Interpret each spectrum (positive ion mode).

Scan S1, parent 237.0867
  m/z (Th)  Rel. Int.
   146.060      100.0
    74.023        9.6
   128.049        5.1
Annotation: Likely formula C11H12N2O4 ([M+H]+, ion C11H13N2O4+). (p = 0.71). Collision energy 27.5.
Chance of each structure for C11H12N2O4 [M+H]+: 21% 3-(3-hydroxy-2-oxo-2,3-dihydro-1H-indol-3-yl)-alanine, NC(CC1(O)C(=O)Nc2ccccc21)C(=O)O; 11% Formylkynurenine, NC(CC(=O)c1ccccc1NC=O)C(=O)O; 68% none of these
Annotated peaks: 146.060: C9H8NO+ (loss of C2H5NO3); 128.049: C9H6N+ (loss of C2H7NO4); 74.023: C2H4NO2+ (loss of C9H9NO2)

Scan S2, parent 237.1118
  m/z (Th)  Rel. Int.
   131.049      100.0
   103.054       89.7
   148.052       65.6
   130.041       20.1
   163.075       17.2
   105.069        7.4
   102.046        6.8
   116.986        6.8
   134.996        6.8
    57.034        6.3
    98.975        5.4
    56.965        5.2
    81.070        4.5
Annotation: Ion formula C13H17O4+; adduct and structure open. (p = 1.00). Collision energy 27.5.
Annotated peaks: 163.075: C10H11O2+ (loss of C3H6O2); 148.052: C9H8O2+•; 131.049: C9H7O+ (loss of C4H10O3); 130.041: C9H6O+•; 105.069: C8H9+ (loss of C5H8O4); 103.054: C8H7+ (loss of C5H10O4); 81.070: C6H9+ (loss of C7H8O4); 57.034: C3H5O+ (loss of C10H12O3)

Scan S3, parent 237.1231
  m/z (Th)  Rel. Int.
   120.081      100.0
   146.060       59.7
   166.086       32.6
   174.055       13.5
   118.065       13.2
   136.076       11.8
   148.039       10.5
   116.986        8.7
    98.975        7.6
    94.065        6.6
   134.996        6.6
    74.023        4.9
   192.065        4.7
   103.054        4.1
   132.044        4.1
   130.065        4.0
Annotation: Likely formula C12H16N2O3 ([M+H]+, ion C12H17N2O3+). (p = 0.91). Collision energy 27.5.
Annotated peaks: 192.065: C10H10NO3+ (loss of C2H7N); 174.055: C10H8NO2+ (loss of C2H9NO); 166.086: C9H12NO2+ (loss of C3H5NO); 148.039: C8H6NO2+ (loss of C4H11NO); 146.060: C9H8NO+ (loss of C3H9NO2); 136.076: C8H10NO+ (loss of C4H7NO2); 132.044: C8H6NO+ (loss of C4H11NO2); 130.065: C9H8N+ (loss of C3H9NO3); 120.081: C8H10N+ (loss of C4H7NO3); 118.065: C8H8N+ (loss of C4H9NO3); 103.054: C8H7+ (loss of C4H10N2O3); 94.065: C6H8N+ (loss of C6H9NO3); 74.023: C2H4NO2+ (loss of C10H13NO)

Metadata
Organism listed for the study: Manihot esculenta
Mass spectrometer: Q Exactive
Title: Reference metabolome of Manihot esculenta, several tissues, redundant spectra removed
